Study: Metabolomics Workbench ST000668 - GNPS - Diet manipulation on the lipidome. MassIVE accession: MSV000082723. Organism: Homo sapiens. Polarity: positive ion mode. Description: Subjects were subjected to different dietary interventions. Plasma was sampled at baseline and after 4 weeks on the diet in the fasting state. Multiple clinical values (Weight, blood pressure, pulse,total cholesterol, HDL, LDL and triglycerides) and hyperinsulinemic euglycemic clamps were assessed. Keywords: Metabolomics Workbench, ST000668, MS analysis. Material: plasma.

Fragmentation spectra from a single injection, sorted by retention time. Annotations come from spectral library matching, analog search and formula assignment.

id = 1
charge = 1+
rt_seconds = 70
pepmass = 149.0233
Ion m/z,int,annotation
65.041,3139,
121.028,4899,C7H5O2+ (CO lost)
149.022,9999,precursor
END
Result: The ion is C8H5O3+. (p = 1.00)

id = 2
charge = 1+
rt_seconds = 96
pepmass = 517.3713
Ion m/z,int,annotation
165.090,444,C10H13O2+
179.033,832,
209.118,399,C12H17O3+
311.184,905,
313.273,1074,C19H37O3+
353.233,389,
361.268,394,
399.247,414,
443.281,3469,
484.284,912,
485.364,1369,
502.306,696,
502.346,8881,
517.368,9999,precursor
END
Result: C26H54NaO8+; most likely C26H54O8 as [M+Na]+. No structure assigned. This ion alone may not settle the call. (p = 0.91)

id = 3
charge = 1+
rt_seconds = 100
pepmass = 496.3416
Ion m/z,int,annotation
86.099,267,
104.109,1014,
125.001,486,C2H6O4P+
184.074,5834,
258.111,256,
313.275,637,C19H37O3+
478.329,3901,C24H49NO6P+ (H2O lost)
494.758,382,
496.339,9999,precursor
END
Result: Lipid LPC 16:0 (C24H50NO7P, [M+H]+), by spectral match. Compound class: lysophosphatidylcholine.
